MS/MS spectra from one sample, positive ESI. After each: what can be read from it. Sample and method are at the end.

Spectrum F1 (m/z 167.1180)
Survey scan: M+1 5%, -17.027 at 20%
mz:167.118 rel:100 label:C9H15N2O+ (precursor); mz:109.076 rel:30 label:C6H9N2+; mz:123.092 rel:23 label:C7H11N2+; mz:59.050 rel:15 label:C3H7O+; mz:121.084 rel:8; mz:125.091 rel:5; mz:149.107 rel:4 label:C9H13N2+; mz:82.065 rel:3 label:C5H8N+;
mz:121.076 rel:2 label:C7H9N2+; mz:125.071 rel:2 label:C6H9N2O+; mz:70.066 rel:2 label:C4H8N+; mz:124.087 rel:2; mz:139.087 rel:2 label:C7H11N2O+; mz:108.068 rel:2; mz:104.058 rel:2; mz:97.040 rel:2 label:C4H5N2O+;
mz:107.061 rel:1 label:C6H7N2+; mz:149.071 rel:1; mz:125.081 rel:1; mz:68.050 rel:1; mz:104.930 rel:1; mz:120.081 rel:1; mz:80.050 rel:1; mz:69.947 rel:1;
mz:55.055 rel:1; mz:159.005 rel:1
Interpretation: Composition C9H15N2O+; not identified further. Retention 1.4 min. Energy setting: 57.

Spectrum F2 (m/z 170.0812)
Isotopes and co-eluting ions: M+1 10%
mz:170.081 rel:100 label:C8H12NO3+ (precursor); mz:152.071 rel:54 label:C8H10NO2+; mz:134.060 rel:31 label:C8H8NO+; mz:109.053 rel:18 label:C6H7NO+•; mz:110.060 rel:17 label:C6H8NO+; mz:80.050 rel:15 label:C5H6N+; mz:108.045 rel:12; mz:122.060 rel:5;
mz:81.058 rel:4; mz:61.029 rel:4; mz:79.055 rel:4 label:C6H7+; mz:106.066 rel:3 label:C7H8N+; mz:95.049 rel:3 label:C6H7O+; mz:82.066 rel:3 label:C5H8N+; mz:67.042 rel:2; mz:124.076 rel:2 label:C7H10NO+;
mz:138.103 rel:2; mz:133.052 rel:2; mz:53.039 rel:2 label:C4H5+; mz:96.045 rel:2 label:C5H6NO+; mz:65.039 rel:2 label:C5H5+; mz:55.935 rel:2; mz:146.961 rel:1; mz:94.065 rel:1 label:C6H8N+;
mz:70.066 rel:1; mz:123.068 rel:1
Interpretation: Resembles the [M+H]+ spectrum of Ginkgotoxin (COCc1c(CO)cnc(C)c1O, m/z 184.0968); the precursor differs by -CH2. Likely C8H11NO3, observed as [M+H]+. Reads as one CH2 fewer (demethylated form or lower homolog). The scaffold is a hypothesis. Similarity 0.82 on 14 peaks. Retention 1.4 min. Energy setting: 57.

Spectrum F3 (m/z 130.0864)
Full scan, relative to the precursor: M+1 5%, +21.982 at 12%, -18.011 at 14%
mz:70.066 rel:100 label:C4H8N+; mz:130.087 rel:23 label:C6H12NO2+ (precursor); mz:84.045 rel:13 label:C4H6NO+; mz:84.081 rel:13 label:C5H10N+; mz:82.065 rel:8 label:C5H8N+; mz:86.097 rel:6 label:C5H12N+; mz:94.066 rel:4 label:C6H8N+; mz:56.050 rel:4 label:C3H6N+;
mz:95.086 rel:3; mz:84.040 rel:2; mz:103.055 rel:2
Interpretation: Composition C6H12NO2+; not identified further. Retention 1.4 min. Energy setting: 57.
Candidates for C6H11NO2 [M+H]+, with the chance of each: O=C(O)CC1CCCN1, p=11% | something else, p=89%

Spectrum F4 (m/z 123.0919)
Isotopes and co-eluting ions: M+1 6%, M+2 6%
mz:123.092 rel:100 label:C7H11N2+ (precursor); mz:108.068 rel:8 label:C6H8N2+•; mz:80.050 rel:3 label:C5H6N+; mz:82.065 rel:3 label:C5H8N+; mz:55.055 rel:3 label:C4H7+; mz:67.042 rel:1; mz:107.061 rel:1 label:C6H7N2+; mz:56.050 rel:1 label:C3H6N+;
mz:83.061 rel:1 label:C4H7N2+; mz:96.081 rel:1 label:C6H10N+; mz:81.058 rel:1; mz:66.034 rel:1 label:C4H4N+; mz:96.045 rel:1; mz:54.034 rel:1 label:C3H4N+; mz:95.061 rel:1 label:C5H7N2+
Interpretation: Composition C7H11N2+; not identified further. Class: Diazines. Retention 1.4 min. Energy setting: 57.

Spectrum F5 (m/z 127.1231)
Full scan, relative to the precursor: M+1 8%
mz:127.123 rel:100 label:C7H15N2+ (precursor); mz:55.055 rel:11 label:C4H7+; mz:57.045 rel:3 label:C2H5N2+; mz:100.112 rel:2 label:C6H14N+; mz:83.086 rel:1 label:C6H11+; mz:55.030 rel:1 label:C2H3N2+; mz:109.029 rel:1
Interpretation: Likely formula C7H14N2 ([M+H]+, ion C7H15N2+). Retention 1.4 min. Energy setting: 57.
Candidates for C7H14N2 [M+H]+, with the chance of each: C1=NCCCCCCN1 (in silico), p=10% | azepan-1-ylmethanimine, N=CN1CCCCCC1, p=10% | something else, p=80%

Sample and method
Mass spectrometer: Thermo Q Exactive HF hybrid Orbitrap
Run type: medium control
Dose: 20 µM
Material: bacterial growth medium
Medium: Brain Heart Infusion
Sample: chromatography: HILIC; ACQUITY UPLC BEH Amide (150 x 2.1mm,1.7um); sample source: bacterial growth media
Dataset: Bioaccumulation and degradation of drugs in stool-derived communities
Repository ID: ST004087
